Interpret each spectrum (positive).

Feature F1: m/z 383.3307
55.055	54	C4H7+
57.070	32
67.055	65	C5H7+
69.071	71	C5H9+
79.055	81	C6H7+
81.071	254	C6H9+
91.055	119	C7H7+
93.071	199	C7H9+
95.086	278	C7H11+
105.070	999	C8H9+
107.086	224	C8H11+
109.102	145	C8H13+
117.070	30
119.086	543	C9H11+
121.101	136	C9H13+
123.117	52	C9H15+
131.086	39
133.101	157	C10H13+
135.117	167	C10H15+
145.101	55	C11H13+
147.117	127	C11H15+
149.132	102	C11H17+
159.117	72	C12H15+
161.133	977	C12H17+
163.148	99	C12H19+
173.133	29
175.148	236	C13H19+
177.164	43	C13H21+
179.143	70	C12H19O+
189.163	44	C14H21+
191.179	178	C14H23+
197.827	25
203.180	28
215.179	37
365.320	73	C27H41+ loss of H2O
383.331	300	C27H43O+ precursor
Annotation?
Ion formula C27H43O+; adduct and structure open. CE 27.5.

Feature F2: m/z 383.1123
55.055	24	C4H7+
67.055	134	C5H7+
69.071	28	C5H9+
79.055	26	C6H7+
81.071	43	C6H9+
91.055	22	C7H7+
93.070	21	C7H9+
95.050	14	C6H7O+
95.086	29	C7H11+
105.071	22	C8H9+
107.086	19	C8H11+
109.102	98
119.086	21	C9H11+
151.039	24	C8H7O3+
173.118	28
175.039	14	C10H7O3+
258.052	18
270.052	19
283.060	26	C16H11O5+
286.048	29	C15H10O6+•
298.047	83	C16H10O6+•
299.054	42
300.063	30	C16H12O6+•
301.070	31
310.047	56	C17H10O6+•
311.055	131	C17H11O6+ loss of C4H8O
313.071	214	C17H13O6+ loss of C4H6O
314.078	17
322.084	21
323.093	31	C19H15O5+ loss of C2H4O2
325.071	138	C18H13O6+ loss of C3H6O
340.094	66	C19H16O6+•
350.078	25	C20H14O6+•
355.118	206	C20H19O6+ loss of CO
365.103	19	C21H17O6+ loss of H2O
383.112	999	C21H19O7+ precursor
Best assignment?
Ion formula C21H19O7+; adduct and structure open. CE 27.5.

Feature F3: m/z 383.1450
69.034	85	C4H5O+
81.034	58	C5H5O+
85.029	267	C4H5O2+
97.029	86	C5H5O2+
118.065	57	C8H8N+
130.065	607	C9H8N+
132.045	162	C8H6NO+
132.081	58	C9H10N+
144.081	265	C10H10N+
145.076	172	C9H9N2+
146.060	96	C9H8NO+
154.065	56	C11H8N+
157.076	518	C10H9N2+
158.060	413	C10H8NO+
159.091	79	C10H11N2+
169.076	63	C11H9N2+
171.092	83	C11H11N2+
172.075	102	C11H10NO+
175.087	450	C10H11N2O+
183.092	138	C12H11N2+
185.071	85	C11H9N2O+
199.087	75	C12H11N2O+
200.071	127	C12H10NO2+
203.082	999	C11H11N2O2+
209.071	64	C13H9N2O+
217.097	275	C12H13N2O2+
221.092	548	C11H13N2O3+
227.081	106
231.076	58
245.092	241	C13H13N2O3+
263.103	488	C13H15N2O4+
299.103	58	C16H15N2O4+ loss of CH8O4
347.123	122	C17H19N2O6+ loss of 2 H2O
348.107	123
365.134	343	C17H21N2O7+ loss of H2O
383.145	257	C17H23N2O8+ precursor
What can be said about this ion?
C17H23N2O8+; most likely C17H22N2O8 as [M+H]+. No structure assigned. CE 27.5.

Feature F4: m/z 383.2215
81.071	29	C6H9+
91.055	52	C7H7+
93.070	158
135.044	30	C8H7O2+
135.117	27
147.044	105	C9H7O2+
149.059	46
159.044	35
163.039	33	C9H7O3+
175.039	999	C10H7O3+
176.042	24
177.054	86
187.039	47
201.055	34
207.102	27
213.091	46
229.086	217
247.096	898	C14H15O4+
248.100	39
311.164	60
383.222	32	C24H31O4+ precursor
What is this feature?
Level 3: related to the [M+H]+ ion of O-geranylosthenol, CC(C)=CCCC(C)=CCOc1ccc2ccc(=O)oc2c1CC=C(C)C, with +O (+15.9949 Da). So [M+H]+ of C24H30O4. The link is tentative. CE 27.5.

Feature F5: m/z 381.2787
67.055	435	C5H7+
69.034	999	C4H5O+
69.071	133	C5H9+
79.055	214	C6H7+
81.071	239	C6H9+
91.055	130	C7H7+
93.070	191	C7H9+
95.050	896	C6H7O+
95.086	320	C7H11+
105.070	228	C8H9+
107.050	108	C7H7O+
107.086	278	C8H11+
109.102	201	C8H13+
119.086	253	C9H11+
121.101	203	C9H13+
123.117	96	C9H15+
131.086	128	C10H11+
133.101	175	C10H13+
135.081	125	C9H11O+
135.117	97	C10H15+
145.101	195	C11H13+
147.117	109	C11H15+
157.101	116	C12H13+
159.117	146	C12H15+
161.096	84	C11H13O+
161.133	122	C12H17+
171.117	89	C13H15+
173.132	98	C13H17+
185.132	121	C14H17+
187.148	192	C14H19+
225.163	92	C17H21+
295.242	97	C22H31+ loss of C4H6O2
313.253	114	C22H33O+ loss of C4H4O
337.252	120	C24H33O+ loss of C2H4O
363.268	290	C26H35O+ loss of H2O
381.278	983	C26H37O2+ precursor
What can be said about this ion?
Ion formula C26H37O2+; adduct and structure open. CE 27.5.

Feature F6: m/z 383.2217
67.055	21
91.055	64	C7H7+
93.070	100	C7H9+
105.070	36
107.086	33
119.086	31
133.065	25
135.044	69	C8H7O2+
135.117	33
147.044	105	C9H7O2+
147.081	35
149.060	55	C9H9O2+
159.045	44	C10H7O2+
161.060	28
161.132	23
173.060	23
175.039	999	C10H7O3+
176.042	21
187.039	69	C11H7O3+
187.075	26
189.091	45	C12H13O2+
201.055	30
203.070	22
207.102	71	C12H15O3+
213.091	27
221.117	25
223.075	80	C15H11O2+
229.086	176	C14H13O3+
247.097	969	C14H15O4+
248.100	26
283.170	37
295.133	228	C19H19O3+ loss of C5H12O
311.163	36
355.227	30
365.210	88
383.221	132	C24H31O4+ precursor
Annotation?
Ion formula C24H31O4+; adduct and structure open. CE 27.5.

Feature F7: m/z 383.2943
55.055	86	C4H7+
67.055	140	C5H7+
69.071	126	C5H9+
81.071	301	C6H9+
83.086	77	C6H11+
91.055	100	C7H7+
93.070	111	C7H9+
95.086	267	C7H11+
99.081	121	C6H11O+
105.070	172	C8H9+
107.086	299	C8H11+
109.101	234	C8H13+
119.086	251	C9H11+
121.101	252	C9H13+
123.117	121	C9H15+
131.086	80	C10H11+
133.101	204	C10H13+
135.117	107	C10H15+
143.086	91	C11H11+
145.101	142	C11H13+
147.117	154	C11H15+
157.101	167	C12H13+
159.117	182	C12H15+
161.132	80	C12H17+
171.117	169	C13H15+
183.117	100	C14H15+
185.133	115	C14H17+
187.148	100	C14H19+
197.132	88	C15H17+
211.149	82	C16H19+
213.164	130	C16H21+
227.180	93	C17H23+
279.211	91	C21H27+
295.206	106	C21H27O+ loss of C5H12O
365.284	924	C26H37O+ loss of H2O
383.294	999	C26H39O2+ precursor
Annotation?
Ion formula C26H39O2+; adduct and structure open. CE 27.5.

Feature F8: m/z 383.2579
55.055	195	C4H7+
67.055	448	C5H7+
69.034	183	C4H5O+
79.055	290	C6H7+
81.071	420	C6H9+
91.055	420	C7H7+
93.070	999	C7H9+
95.050	312	C6H7O+
95.086	402	C7H11+
97.065	157	C6H9O+
105.070	899	C8H9+
107.086	447	C8H11+
109.065	294	C7H9O+
109.101	318	C8H13+
119.086	515	C9H11+
121.101	592	C9H13+
123.081	289	C8H11O+
131.086	385	C10H11+
133.102	257	C10H13+
135.081	210	C9H11O+
142.077	187	C11H10+•
143.086	193	C11H11+
145.101	387	C11H13+
147.081	249	C10H11O+
147.117	187	C11H15+
149.097	246	C10H13O+
151.076	359	C9H11O2+
157.101	455	C12H13+
161.096	245	C11H13O+
165.091	346	C10H13O2+
175.112	213	C12H15O+
185.132	163	C14H17+
203.143	317	C14H19O+
207.138	155	C13H19O2+
221.154	843	C14H21O2+
383.257	591	C25H35O3+ precursor
Annotation?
C25H35O3+; most likely C25H34O3 as [M+H]+. No structure assigned. CE 27.5.
Ranked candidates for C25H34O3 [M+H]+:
5,6-epoxy-3-hydroxy-5,6-dihydro-12'-apo-beta-caroten-12'-al, CC(C=O)=CC=CC=C(C)C=CC=C(C)C=CC12OC1(C)CC(O)CC2(C)C 0.25
CC(C=O)=CC=CC=C(C)C=CC=C(C)C=C=C1C(C)(C)CC(O)CC1(C)O 0.04
CC(C=CC=C(C)C=CC1=C(C)C(=O)C(O)CC1(C)C)=CC=CC=C(C)CO (in silico) 0.03
none of these 0.68

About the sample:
Source given for the study: Citrus trifoliata
Mass spectrometer: Q Exactive
Title: Reference metabolome of Citrus trifoliata, several tissues, redundant spectra removed
